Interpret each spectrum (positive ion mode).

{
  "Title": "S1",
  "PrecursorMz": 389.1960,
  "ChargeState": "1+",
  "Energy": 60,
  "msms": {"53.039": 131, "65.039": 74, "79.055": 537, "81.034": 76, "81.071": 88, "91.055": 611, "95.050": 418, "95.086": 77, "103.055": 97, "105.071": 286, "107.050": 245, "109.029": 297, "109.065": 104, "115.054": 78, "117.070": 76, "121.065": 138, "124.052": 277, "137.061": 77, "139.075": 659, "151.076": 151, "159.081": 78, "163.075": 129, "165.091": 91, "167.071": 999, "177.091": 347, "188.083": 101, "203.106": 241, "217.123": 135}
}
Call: Composition C22H29O6+; not identified further. Confidence 1.00. RT = 280 s.
Peak assignments: 217.123: C14H17O2+ | 188.083: C12H12O2+• | 177.091: C11H13O2+ | 167.071: C9H11O3+ | 165.091: C10H13O2+ | 163.075: C10H11O2+ | 159.081: C11H11O+ | 151.076: C9H11O2+ | 139.075: C8H11O2+ | 137.061: C8H9O2+ | 124.052: C7H8O2+• | 121.065: C8H9O+ | 117.070: C9H9+ | 115.054: C9H7+ | 109.065: C7H9O+ | 109.029: C6H5O2+ | 107.050: C7H7O+ | 105.071: C8H9+ | 103.055: C8H7+ | 95.086: C7H11+ | 95.050: C6H7O+ | 91.055: C7H7+ | 81.071: C6H9+ | 81.034: C5H5O+ | 79.055: C6H7+ | 65.039: C5H5+ | 53.039: C4H5+

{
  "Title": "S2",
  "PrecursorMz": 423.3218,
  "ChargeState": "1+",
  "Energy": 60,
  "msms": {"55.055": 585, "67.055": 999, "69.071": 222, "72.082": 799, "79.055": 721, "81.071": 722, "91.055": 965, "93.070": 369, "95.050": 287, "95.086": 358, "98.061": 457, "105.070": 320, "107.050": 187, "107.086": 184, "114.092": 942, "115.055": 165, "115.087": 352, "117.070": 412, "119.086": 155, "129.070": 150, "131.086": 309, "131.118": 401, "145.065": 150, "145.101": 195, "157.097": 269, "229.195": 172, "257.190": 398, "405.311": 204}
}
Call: Tentative composition C24H43N2O4+. Confidence 0.69. RT = 289 s.
Peak assignments: 229.195: C17H25+ | 157.097: C7H13N2O2+ | 145.101: C11H13+ | 145.065: C10H9O+ | 131.118: C6H15N2O+ | 131.086: C10H11+ | 129.070: C10H9+ | 119.086: C9H11+ | 117.070: C9H9+ | 115.087: C5H11N2O+ | 115.055: C9H7+ | 114.092: C6H12NO+ | 107.086: C8H11+ | 107.050: C7H7O+ | 105.070: C8H9+ | 98.061: C5H8NO+ | 95.086: C7H11+ | 95.050: C6H7O+ | 93.070: C7H9+ | 91.055: C7H7+ | 81.071: C6H9+ | 79.055: C6H7+ | 72.082: C4H10N+ | 69.071: C5H9+ | 67.055: C5H7+ | 55.055: C4H7+

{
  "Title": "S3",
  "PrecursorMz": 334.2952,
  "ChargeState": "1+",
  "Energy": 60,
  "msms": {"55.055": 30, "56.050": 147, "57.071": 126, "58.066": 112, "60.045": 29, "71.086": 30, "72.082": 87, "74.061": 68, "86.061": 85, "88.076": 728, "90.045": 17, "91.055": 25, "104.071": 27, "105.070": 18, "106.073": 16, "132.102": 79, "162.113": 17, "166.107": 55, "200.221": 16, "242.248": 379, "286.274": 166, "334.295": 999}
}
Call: Composition C18H40NO4+; not identified further. Class: Organonitrogen compounds. Confidence 0.97. RT = 261 s.
Peak assignments: 334.295: C18H40NO4+ (precursor) | 166.107: C6H16NO4+ | 132.102: C6H14NO2+ | 88.076: C4H10NO+ | 86.061: C4H8NO+ | 74.061: C3H8NO+ | 72.082: C4H10N+ | 71.086: C5H11+ | 60.045: C2H6NO+ | 58.066: C3H8N+ | 57.071: C4H9+ | 56.050: C3H6N+ | 55.055: C4H7+

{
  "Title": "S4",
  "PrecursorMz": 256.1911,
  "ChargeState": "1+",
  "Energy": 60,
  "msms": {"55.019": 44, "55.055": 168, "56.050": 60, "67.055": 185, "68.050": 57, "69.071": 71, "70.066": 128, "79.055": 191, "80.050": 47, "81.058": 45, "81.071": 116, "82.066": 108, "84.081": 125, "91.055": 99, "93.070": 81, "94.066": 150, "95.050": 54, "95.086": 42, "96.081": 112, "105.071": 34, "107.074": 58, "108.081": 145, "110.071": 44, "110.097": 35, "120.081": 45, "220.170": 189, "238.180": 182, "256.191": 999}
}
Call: Composition C14H26NO3+; not identified further. Confidence 1.00. RT = 173 s.
Peak assignments: 256.191: C14H26NO3+ (precursor) | 120.081: C8H10N+ | 110.097: C7H12N+ | 108.081: C7H10N+ | 107.074: C7H9N+• | 105.071: C8H9+ | 96.081: C6H10N+ | 95.086: C7H11+ | 95.050: C6H7O+ | 94.066: C6H8N+ | 93.070: C7H9+ | 91.055: C7H7+ | 84.081: C5H10N+ | 82.066: C5H8N+ | 81.071: C6H9+ | 80.050: C5H6N+ | 79.055: C6H7+ | 70.066: C4H8N+ | 69.071: C5H9+ | 68.050: C4H6N+ | 67.055: C5H7+ | 56.050: C3H6N+ | 55.055: C4H7+ | 55.019: C3H3O+

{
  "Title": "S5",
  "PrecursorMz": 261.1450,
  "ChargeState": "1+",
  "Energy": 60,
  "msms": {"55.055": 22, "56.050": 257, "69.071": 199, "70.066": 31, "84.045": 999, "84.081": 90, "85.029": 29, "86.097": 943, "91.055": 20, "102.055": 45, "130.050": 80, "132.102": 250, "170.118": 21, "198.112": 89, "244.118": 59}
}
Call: Formula C11H20N2O5, ion [M+H]+. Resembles gamma-Glutamylleucine (CC(C)CC(N=C(O)CCC(N)C(=O)O)C(=O)O) but not peak for peak; possibly an isomer. Belongs to Organic acids and derivatives / Carboxylic acids and derivatives. RT = 168 s.
Peak assignments: 170.118: C9H16NO2+ loss of C2H5NO3 | 132.102: C6H14NO2+ | 130.050: C5H8NO3+ | 102.055: C4H8NO2+ | 86.097: C5H12N+ | 84.045: C4H6NO+ | 56.050: C3H6N+

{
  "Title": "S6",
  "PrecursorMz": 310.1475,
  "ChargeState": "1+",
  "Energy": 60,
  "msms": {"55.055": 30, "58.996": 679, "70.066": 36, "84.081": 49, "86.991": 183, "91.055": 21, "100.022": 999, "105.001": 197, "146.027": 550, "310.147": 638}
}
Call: No confident match or formula. RT = 173 s

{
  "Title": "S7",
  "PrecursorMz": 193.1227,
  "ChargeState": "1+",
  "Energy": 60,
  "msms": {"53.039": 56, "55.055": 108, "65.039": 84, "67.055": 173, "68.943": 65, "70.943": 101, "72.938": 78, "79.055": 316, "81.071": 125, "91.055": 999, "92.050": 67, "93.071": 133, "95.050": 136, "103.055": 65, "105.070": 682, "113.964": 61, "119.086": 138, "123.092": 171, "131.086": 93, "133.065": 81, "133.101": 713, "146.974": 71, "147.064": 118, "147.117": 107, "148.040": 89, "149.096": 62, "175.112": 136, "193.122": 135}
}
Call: Composition C12H17O2+; not identified further. Confidence 1.00. RT = 189 s.
Peak assignments: 193.122: C12H17O2+ (precursor) | 175.112: C12H15O+ loss of H2O | 149.096: C10H13O+ loss of C2H4O | 147.117: C11H15+ loss of CH2O2 | 133.101: C10H13+ loss of C2H4O2 | 133.065: C9H9O+ loss of C3H8O | 131.086: C10H11+ loss of C2H6O2 | 119.086: C9H11+ loss of C3H6O2 | 105.070: C8H9+ loss of C4H8O2 | 103.055: C8H7+ loss of C4H10O2 | 95.050: C6H7O+ loss of C6H10O | 93.071: C7H9+ | 91.055: C7H7+ | 81.071: C6H9+ | 79.055: C6H7+ | 67.055: C5H7+ | 65.039: C5H5+ | 55.055: C4H7+ | 53.039: C4H5+

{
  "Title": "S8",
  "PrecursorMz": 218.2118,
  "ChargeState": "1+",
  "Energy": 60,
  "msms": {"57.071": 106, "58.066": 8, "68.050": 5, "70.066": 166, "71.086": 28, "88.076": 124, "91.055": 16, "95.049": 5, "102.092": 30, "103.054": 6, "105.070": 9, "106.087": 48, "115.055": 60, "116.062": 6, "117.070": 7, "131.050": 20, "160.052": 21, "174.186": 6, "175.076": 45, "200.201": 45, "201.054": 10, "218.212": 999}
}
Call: Composition C12H28NO2+; not identified further. Confidence 1.00. RT = 202 s.
Peak assignments: 218.212: C12H28NO2+ (precursor) | 200.201: C12H26NO+ loss of H2O | 71.086: C5H11+ | 57.071: C4H9+

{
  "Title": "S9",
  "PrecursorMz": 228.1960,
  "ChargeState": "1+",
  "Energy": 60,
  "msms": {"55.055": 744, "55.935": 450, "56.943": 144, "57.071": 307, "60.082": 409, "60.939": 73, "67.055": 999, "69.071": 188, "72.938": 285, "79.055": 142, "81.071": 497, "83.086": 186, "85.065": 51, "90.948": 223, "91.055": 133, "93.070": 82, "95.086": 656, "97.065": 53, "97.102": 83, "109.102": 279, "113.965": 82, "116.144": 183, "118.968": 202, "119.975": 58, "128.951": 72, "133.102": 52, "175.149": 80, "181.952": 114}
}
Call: Composition C13H26NO2+; not identified further. Confidence 1.00. RT = 295 s.
Peak assignments: 175.149: C13H19+ loss of 2 H2O + NH3 | 133.102: C10H13+ loss of C3H13NO2 | 116.144: C7H18N+ | 109.102: C8H13+ | 97.102: C7H13+ | 97.065: C6H9O+ | 95.086: C7H11+ | 93.070: C7H9+ | 91.055: C7H7+ | 85.065: C5H9O+ | 83.086: C6H11+ | 81.071: C6H9+ | 79.055: C6H7+ | 69.071: C5H9+ | 67.055: C5H7+ | 60.082: C3H10N+ | 57.071: C4H9+ | 55.055: C4H7+

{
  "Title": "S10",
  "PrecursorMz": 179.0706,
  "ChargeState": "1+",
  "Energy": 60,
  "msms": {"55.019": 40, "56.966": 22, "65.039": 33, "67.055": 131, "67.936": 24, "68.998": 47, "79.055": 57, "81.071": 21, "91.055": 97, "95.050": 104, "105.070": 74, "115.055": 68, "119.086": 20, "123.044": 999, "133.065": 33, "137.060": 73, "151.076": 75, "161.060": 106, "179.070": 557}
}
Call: C10H11O3+; most likely C10H10O3 as [M+H]+. No structure assigned. Confidence 0.87. RT = 190 s.
Peak assignments: 179.070: C10H11O3+ (precursor) | 161.060: C10H9O2+ loss of H2O | 151.076: C9H11O2+ loss of CO | 137.060: C8H9O2+ loss of C2H2O | 123.044: C7H7O2+ loss of C3H4O | 115.055: C9H7+ loss of CH2O2 + H2O | 105.070: C8H9+ loss of C2H2O3 | 95.050: C6H7O+ loss of C4H4O2 | 91.055: C7H7+ loss of C3H4O3 | 79.055: C6H7+ | 68.998: C3HO2+ | 67.055: C5H7+ | 55.019: C3H3O+

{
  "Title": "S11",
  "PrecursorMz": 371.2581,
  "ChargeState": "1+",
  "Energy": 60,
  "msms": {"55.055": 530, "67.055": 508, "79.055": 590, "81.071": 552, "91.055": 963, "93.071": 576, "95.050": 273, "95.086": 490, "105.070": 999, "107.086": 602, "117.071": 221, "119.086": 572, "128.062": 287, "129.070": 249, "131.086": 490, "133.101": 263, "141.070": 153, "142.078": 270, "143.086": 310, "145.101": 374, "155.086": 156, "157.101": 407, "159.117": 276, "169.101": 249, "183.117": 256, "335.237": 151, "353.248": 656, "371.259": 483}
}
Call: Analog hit: Gitoxigenin | CC12CCC(O)CC1CCC1C2CCC2(C)C(C3=CC(=O)OC3)C(O)CC12O | [M+H-H2O]+ | delta -1.9793 | +CH2 -O. That gives C24H35O3+. The scaffold is a hypothesis. RT = 236 s.
Peak assignments: 371.259: C24H35O3+ (precursor) | 353.248: C24H33O2+ loss of H2O | 183.117: C14H15+ | 169.101: C13H13+ | 159.117: C12H15+ | 157.101: C12H13+ | 155.086: C12H11+ | 145.101: C11H13+ | 143.086: C11H11+ | 142.078: C11H10+• | 141.070: C11H9+ | 133.101: C10H13+ | 131.086: C10H11+ | 129.070: C10H9+ | 119.086: C9H11+ | 117.071: C9H9+ | 107.086: C8H11+ | 105.070: C8H9+ | 95.086: C7H11+ | 93.071: C7H9+ | 91.055: C7H7+ | 81.071: C6H9+ | 79.055: C6H7+ | 67.055: C5H7+

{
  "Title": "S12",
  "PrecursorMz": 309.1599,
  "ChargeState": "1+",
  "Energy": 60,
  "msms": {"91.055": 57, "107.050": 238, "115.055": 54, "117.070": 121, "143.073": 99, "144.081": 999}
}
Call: C19H21N2O2+; most likely C19H20N2O2 as [M+H]+. No structure assigned. Class: Indoles and derivatives. Confidence 0.96. RT = 250 s.
Ranked candidates for C19H20N2O2 [M+H]+: 0.17 3-(4-hydroxyphenyl)-N-[2-(1H-indol-3-yl)ethyl]propanamide, O=C(CCc1ccc(O)cc1)NCCc1c[nH]c2ccccc12 (in silico) | 0.83 not listed
Peak assignments: 144.081: C10H10N+ | 117.070: C9H9+ | 115.055: C9H7+ | 107.050: C7H7O+ | 91.055: C7H7+

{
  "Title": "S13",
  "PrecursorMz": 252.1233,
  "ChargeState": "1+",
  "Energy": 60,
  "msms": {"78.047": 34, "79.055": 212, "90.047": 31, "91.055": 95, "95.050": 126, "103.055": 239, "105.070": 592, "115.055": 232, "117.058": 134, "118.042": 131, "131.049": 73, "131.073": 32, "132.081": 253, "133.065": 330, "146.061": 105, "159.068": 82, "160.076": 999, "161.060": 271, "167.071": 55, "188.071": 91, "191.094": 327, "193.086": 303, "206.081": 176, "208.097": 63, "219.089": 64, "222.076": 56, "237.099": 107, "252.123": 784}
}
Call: Composition C13H18NO4+; not identified further. Confidence 0.91. RT = 227 s.
Peak assignments: 252.123: C13H18NO4+ (precursor) | 208.097: C11H14NO3+ loss of C2H4O | 206.081: C11H12NO3+ loss of C2H6O | 193.086: C11H13O3+ loss of C2H5NO | 191.094: C11H13NO2+• | 188.071: C11H10NO2+ loss of C2H8O2 | 167.071: C9H11O3+ loss of C4H7NO | 161.060: C10H9O2+ loss of C3H9NO2 | 160.076: C10H10NO+ loss of C3H8O3 | 146.061: C9H8NO+ | 133.065: C9H9O+ | 132.081: C9H10N+ | 131.049: C9H7O+ | 118.042: C8H6O+• | 117.058: C8H7N+• | 115.055: C9H7+ | 105.070: C8H9+ | 103.055: C8H7+ | 95.050: C6H7O+ | 91.055: C7H7+ | 79.055: C6H7+

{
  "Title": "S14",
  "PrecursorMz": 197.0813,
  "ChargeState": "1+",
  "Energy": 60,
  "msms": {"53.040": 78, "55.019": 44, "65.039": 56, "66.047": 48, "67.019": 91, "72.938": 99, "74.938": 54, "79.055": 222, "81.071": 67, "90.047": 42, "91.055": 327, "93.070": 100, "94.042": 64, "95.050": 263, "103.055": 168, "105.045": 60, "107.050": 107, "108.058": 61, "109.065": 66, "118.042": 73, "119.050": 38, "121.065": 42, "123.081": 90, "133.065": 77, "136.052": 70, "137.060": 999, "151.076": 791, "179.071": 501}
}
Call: C10H13O4+; most likely C10H12O4 as [M+H]+. No structure assigned. Confidence 0.94. RT = 211 s.
Ranked candidates for C10H12O4 [M+H]+: 0.26 3-(3-hydroxy-5-methoxyphenyl)propanoic acid, COc1cc(O)cc(CCC(=O)O)c1 | 0.03 Xanthoxylin, COc1cc(O)c(C(C)=O)c(OC)c1 | 0.71 not listed
Peak assignments: 179.071: C10H11O3+ loss of H2O | 151.076: C9H11O2+ loss of CH2O2 | 137.060: C8H9O2+ loss of C2H4O2 | 133.065: C9H9O+ loss of CH2O2 + H2O | 123.081: C8H11O+ loss of C2H2O3 | 121.065: C8H9O+ loss of C2H4O3 | 109.065: C7H9O+ loss of C3H4O3 | 107.050: C7H7O+ loss of C3H6O3 | 103.055: C8H7+ loss of C2H6O4 | 95.050: C6H7O+ | 93.070: C7H9+ | 91.055: C7H7+ | 81.071: C6H9+ | 79.055: C6H7+ | 67.019: C4H3O+ | 65.039: C5H5+ | 55.019: C3H3O+ | 53.040: C4H5+

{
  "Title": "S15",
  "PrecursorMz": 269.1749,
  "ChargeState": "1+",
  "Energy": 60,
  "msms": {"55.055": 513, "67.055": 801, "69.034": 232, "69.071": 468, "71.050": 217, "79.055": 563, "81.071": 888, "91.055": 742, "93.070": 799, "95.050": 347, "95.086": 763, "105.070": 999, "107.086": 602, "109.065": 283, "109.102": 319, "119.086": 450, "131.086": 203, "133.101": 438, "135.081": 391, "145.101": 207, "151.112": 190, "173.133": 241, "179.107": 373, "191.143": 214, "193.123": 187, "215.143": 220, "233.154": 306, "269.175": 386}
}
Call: Composition C15H25O4+; not identified further. Confidence 1.00. RT = 185 s.
Peak assignments: 269.175: C15H25O4+ (precursor) | 193.123: C12H17O2+ loss of C3H8O2 | 191.143: C13H19O+ loss of C2H6O3 | 179.107: C11H15O2+ loss of C4H10O2 | 173.133: C13H17+ loss of C2H8O4 | 151.112: C10H15O+ | 145.101: C11H13+ | 135.081: C9H11O+ | 133.101: C10H13+ | 131.086: C10H11+ | 119.086: C9H11+ | 109.102: C8H13+ | 109.065: C7H9O+ | 107.086: C8H11+ | 105.070: C8H9+ | 95.086: C7H11+ | 95.050: C6H7O+ | 93.070: C7H9+ | 91.055: C7H7+ | 81.071: C6H9+ | 79.055: C6H7+ | 71.050: C4H7O+ | 69.071: C5H9+ | 69.034: C4H5O+ | 67.055: C5H7+ | 55.055: C4H7+

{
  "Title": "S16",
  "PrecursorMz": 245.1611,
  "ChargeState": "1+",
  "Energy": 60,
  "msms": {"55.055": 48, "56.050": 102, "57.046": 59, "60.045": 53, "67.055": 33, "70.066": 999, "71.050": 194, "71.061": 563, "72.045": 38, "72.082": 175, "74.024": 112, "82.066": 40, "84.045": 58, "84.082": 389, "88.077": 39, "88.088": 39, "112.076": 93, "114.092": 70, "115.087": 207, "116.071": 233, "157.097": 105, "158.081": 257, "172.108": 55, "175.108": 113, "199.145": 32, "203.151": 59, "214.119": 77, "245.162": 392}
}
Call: C10H21N4O3+; most likely C10H20N4O3 as [M+H]+. No structure assigned. Class: Carboxylic acids and derivatives. Confidence 0.89. RT = 147 s.
Ranked candidates for C10H20N4O3 [M+H]+: 0.21 CN=C(NC)NCCCC(NC(C)=O)C(=O)O (in silico) | 0.79 not listed
Peak assignments: 245.162: C10H21N4O3+ (precursor) | 214.119: C9H16N3O3+ loss of CH5N | 203.151: C8H19N4O2+ loss of C2H2O | 175.108: C7H15N2O3+ loss of C3H6N2 | 172.108: C7H14N3O2+ loss of C3H7NO | 158.081: C7H12NO3+ loss of C3H9N3 | 157.097: C7H13N2O2+ loss of C3H8N2O | 116.071: C5H10NO2+ | 115.087: C5H11N2O+ | 114.092: C6H12NO+ | 112.076: C6H10NO+ | 84.082: C5H10N+ | 84.045: C4H6NO+ | 74.024: C2H4NO2+ | 72.082: C4H10N+ | 71.061: C3H7N2+ | 71.050: C4H7O+ | 70.066: C4H8N+ | 60.045: C2H6NO+ | 57.046: C2H5N2+ | 56.050: C3H6N+ | 55.055: C4H7+

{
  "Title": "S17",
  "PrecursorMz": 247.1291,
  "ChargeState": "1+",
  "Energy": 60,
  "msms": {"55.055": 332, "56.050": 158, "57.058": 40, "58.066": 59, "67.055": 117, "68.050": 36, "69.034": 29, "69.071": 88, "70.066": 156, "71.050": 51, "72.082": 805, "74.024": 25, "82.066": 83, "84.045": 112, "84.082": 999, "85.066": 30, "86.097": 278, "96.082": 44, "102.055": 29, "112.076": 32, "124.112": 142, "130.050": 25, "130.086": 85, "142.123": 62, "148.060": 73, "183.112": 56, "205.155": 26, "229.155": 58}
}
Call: C10H19N2O5+; most likely C10H18N2O5 as [M+H]+. No structure assigned. Class: Carboxylic acids and derivatives. Confidence 0.95. RT = 145 s.
Ranked candidates for C10H18N2O5 [M+H]+: 0.07 gamma-glutamylvaline, CC(C)C(NC(=O)CCC(N)C(=O)O)C(=O)O | 0.04 Val-Glu, CC(C)C(N)C(=O)NC(CCC(=O)O)C(=O)O | 0.89 not listed
Peak assignments: 148.060: C5H10NO4+ loss of C5H9NO | 142.123: C8H16NO+ | 130.086: C6H12NO2+ | 124.112: C8H14N+ | 96.082: C6H10N+ | 86.097: C5H12N+ | 84.082: C5H10N+ | 84.045: C4H6NO+ | 82.066: C5H8N+ | 72.082: C4H10N+ | 71.050: C4H7O+ | 70.066: C4H8N+ | 69.071: C5H9+ | 67.055: C5H7+ | 58.066: C3H8N+ | 56.050: C3H6N+ | 55.055: C4H7+

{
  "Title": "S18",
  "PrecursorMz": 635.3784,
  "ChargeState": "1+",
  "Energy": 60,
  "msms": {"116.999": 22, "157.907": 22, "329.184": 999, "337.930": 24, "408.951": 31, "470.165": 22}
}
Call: No confident match or formula. RT = 241 s

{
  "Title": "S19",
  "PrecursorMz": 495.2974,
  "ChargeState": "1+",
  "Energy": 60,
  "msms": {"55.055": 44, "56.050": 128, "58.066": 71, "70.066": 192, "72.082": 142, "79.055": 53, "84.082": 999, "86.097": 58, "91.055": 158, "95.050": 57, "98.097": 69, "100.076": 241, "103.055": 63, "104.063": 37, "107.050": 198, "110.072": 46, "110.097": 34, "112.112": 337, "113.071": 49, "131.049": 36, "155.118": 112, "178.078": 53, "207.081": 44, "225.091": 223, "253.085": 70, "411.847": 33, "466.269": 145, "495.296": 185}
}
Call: C28H39N4O4+; most likely C28H38N4O4 as [M+H]+. No structure assigned. Confidence 0.93. RT = 179 s.
Ranked candidates for C28H38N4O4 [M+H]+: 0.12 O=C1CC2NCCCNCCCCN(CCCN1)C(=O)CCc1ccc(O)c(c1)Oc1ccc2cc1 (in silico) | 0.88 not listed
Peak assignments: 495.296: C28H39N4O4+ (precursor) | 225.091: C15H13O2+ | 207.081: C15H11O+ | 155.118: C8H15N2O+ | 113.071: C5H9N2O+ | 112.112: C7H14N+ | 110.072: C5H8N3+ | 107.050: C7H7O+ | 103.055: C8H7+ | 100.076: C5H10NO+ | 98.097: C6H12N+ | 95.050: C6H7O+ | 91.055: C7H7+ | 86.097: C5H12N+ | 84.082: C5H10N+ | 79.055: C6H7+ | 72.082: C4H10N+ | 70.066: C4H8N+ | 58.066: C3H8N+ | 56.050: C3H6N+ | 55.055: C4H7+

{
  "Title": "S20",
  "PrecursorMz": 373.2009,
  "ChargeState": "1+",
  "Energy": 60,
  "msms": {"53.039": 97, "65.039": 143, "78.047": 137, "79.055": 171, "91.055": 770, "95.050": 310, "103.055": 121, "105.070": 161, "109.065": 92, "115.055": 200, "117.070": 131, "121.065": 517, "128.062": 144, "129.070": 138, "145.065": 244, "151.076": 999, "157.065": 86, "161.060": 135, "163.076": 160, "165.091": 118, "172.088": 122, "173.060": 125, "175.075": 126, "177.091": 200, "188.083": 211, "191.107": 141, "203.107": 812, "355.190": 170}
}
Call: Composition C22H29O5+; not identified further. Confidence 0.98. RT = 311 s.
Peak assignments: 203.107: C13H15O2+ | 191.107: C12H15O2+ | 188.083: C12H12O2+• | 177.091: C11H13O2+ | 175.075: C11H11O2+ | 173.060: C11H9O2+ | 172.088: C12H12O+• | 165.091: C10H13O2+ | 163.076: C10H11O2+ | 161.060: C10H9O2+ | 157.065: C11H9O+ | 151.076: C9H11O2+ | 145.065: C10H9O+ | 129.070: C10H9+ | 128.062: C10H8+• | 121.065: C8H9O+ | 117.070: C9H9+ | 115.055: C9H7+ | 109.065: C7H9O+ | 105.070: C8H9+ | 103.055: C8H7+ | 95.050: C6H7O+ | 91.055: C7H7+ | 79.055: C6H7+ | 78.047: C6H6+• | 65.039: C5H5+ | 53.039: C4H5+

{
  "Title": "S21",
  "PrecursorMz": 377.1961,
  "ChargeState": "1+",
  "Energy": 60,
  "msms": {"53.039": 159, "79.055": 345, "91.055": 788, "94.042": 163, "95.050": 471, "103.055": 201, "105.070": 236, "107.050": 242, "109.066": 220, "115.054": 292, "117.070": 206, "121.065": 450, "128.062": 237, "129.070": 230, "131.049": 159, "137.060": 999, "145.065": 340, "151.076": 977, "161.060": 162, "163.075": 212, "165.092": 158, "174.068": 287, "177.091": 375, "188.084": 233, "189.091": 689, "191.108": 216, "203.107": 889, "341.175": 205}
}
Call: C21H29O6+; most likely C21H28O6 as [M+H]+. No structure assigned. Confidence 0.97. RT = 254 s.
Ranked candidates for C21H28O6 [M+H]+: 0.15 1,2-bis(3,4-dimethoxyphenyl)pentane-1,5-diol, COc1ccc(C(O)C(CCCO)c2ccc(OC)c(OC)c2)cc1OC | 0.85 not listed
Peak assignments: 203.107: C13H15O2+ | 191.108: C12H15O2+ | 189.091: C12H13O2+ | 188.084: C12H12O2+• | 177.091: C11H13O2+ | 174.068: C11H10O2+• | 165.092: C10H13O2+ | 163.075: C10H11O2+ | 151.076: C9H11O2+ | 145.065: C10H9O+ | 137.060: C8H9O2+ | 131.049: C9H7O+ | 129.070: C10H9+ | 128.062: C10H8+• | 121.065: C8H9O+ | 117.070: C9H9+ | 115.054: C9H7+ | 109.066: C7H9O+ | 107.050: C7H7O+ | 105.070: C8H9+ | 103.055: C8H7+ | 95.050: C6H7O+ | 94.042: C6H6O+• | 91.055: C7H7+ | 79.055: C6H7+ | 53.039: C4H5+

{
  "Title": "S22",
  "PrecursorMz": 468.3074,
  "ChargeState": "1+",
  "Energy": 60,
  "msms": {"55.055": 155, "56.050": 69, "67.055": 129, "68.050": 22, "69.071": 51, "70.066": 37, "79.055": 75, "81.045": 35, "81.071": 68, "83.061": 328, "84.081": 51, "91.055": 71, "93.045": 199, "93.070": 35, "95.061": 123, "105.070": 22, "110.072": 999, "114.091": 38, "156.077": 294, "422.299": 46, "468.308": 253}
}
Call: Tentative composition C24H42N3O6+. Class: Carboxylic acids and derivatives. Confidence 0.76. RT = 202 s.
Peak assignments: 468.308: C24H42N3O6+ (precursor) | 156.077: C6H10N3O2+ | 110.072: C5H8N3+ | 95.061: C5H7N2+ | 93.045: C5H5N2+ | 91.055: C7H7+ | 84.081: C5H10N+ | 83.061: C4H7N2+ | 81.071: C6H9+ | 79.055: C6H7+ | 69.071: C5H9+ | 67.055: C5H7+ | 56.050: C3H6N+ | 55.055: C4H7+

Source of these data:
Organism: Rattus norvegicus
Acquired on: Thermo Q Exactive Orbitrap
Sample: health: CCl4-induced liver fibrosis; time: 2 weeks; treatment: normal saline (CCl4 model control); material: feces; concentration: 0.90%
Project: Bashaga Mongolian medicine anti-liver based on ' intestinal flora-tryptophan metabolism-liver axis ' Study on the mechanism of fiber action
